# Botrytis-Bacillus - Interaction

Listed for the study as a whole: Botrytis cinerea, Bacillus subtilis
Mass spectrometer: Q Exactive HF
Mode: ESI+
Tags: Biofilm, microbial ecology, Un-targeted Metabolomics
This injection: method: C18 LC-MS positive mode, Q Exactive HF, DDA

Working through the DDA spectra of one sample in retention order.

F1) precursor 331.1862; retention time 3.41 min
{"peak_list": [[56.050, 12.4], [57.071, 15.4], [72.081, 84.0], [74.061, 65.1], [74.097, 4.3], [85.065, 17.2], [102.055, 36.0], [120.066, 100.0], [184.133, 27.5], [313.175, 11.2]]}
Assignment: Likely formula C15H26N2O6 ([M+H]+, ion C15H27N2O6+). Likely class: Carboxylic acids and derivatives. Estimated probability 0.99.
Annotated peaks: 56.050: C3H6N+ | 57.071: C4H9+ | 72.081: C4H10N+ | 74.061: C3H8NO+ | 74.097: C4H12N+ | 85.065: C5H9O+ | 102.055: C4H8NO2+ | 120.066: C4H10NO3+ | 184.133: C10H18NO2+ (C5H9NO4 lost)

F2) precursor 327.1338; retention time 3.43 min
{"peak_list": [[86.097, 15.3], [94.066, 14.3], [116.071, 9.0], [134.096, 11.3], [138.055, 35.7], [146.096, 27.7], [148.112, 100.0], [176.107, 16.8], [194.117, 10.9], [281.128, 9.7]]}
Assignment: Best formula C18H18N2O4 as [M+H]+; not identified further.
Annotated peaks: 86.097: C5H12N+ | 94.066: C6H8N+ | 116.071: C5H10NO2+ | 134.096: C9H12N+ (C9H7NO4 lost) | 138.055: C7H8NO2+ (C11H11NO2 lost) | 146.096: C10H12N+ (C8H7NO4 lost) | 148.112: C10H14N+ (C8H5NO4 lost) | 176.107: C11H14NO+ (C7H5NO3 lost) | 281.128: C17H17N2O2+ (CH2O2 lost)

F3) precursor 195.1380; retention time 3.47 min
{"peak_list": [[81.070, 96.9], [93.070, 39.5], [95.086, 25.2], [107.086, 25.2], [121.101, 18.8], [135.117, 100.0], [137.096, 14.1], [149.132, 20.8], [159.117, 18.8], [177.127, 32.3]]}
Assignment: Composition C12H19O2+; not identified further. Estimated probability 1.00.
Annotated peaks: 81.070: C6H9+ (C6H10O2 lost) | 93.070: C7H9+ (C5H10O2 lost) | 95.086: C7H11+ (C5H8O2 lost) | 107.086: C8H11+ (C4H8O2 lost) | 121.101: C9H13+ (C3H6O2 lost) | 135.117: C10H15+ (C2H4O2 lost) | 137.096: C9H13O+ (C3H6O lost) | 149.132: C11H17+ (CH2O2 lost) | 159.117: C12H15+ (2 H2O lost) | 177.127: C12H17O+ (H2O lost)
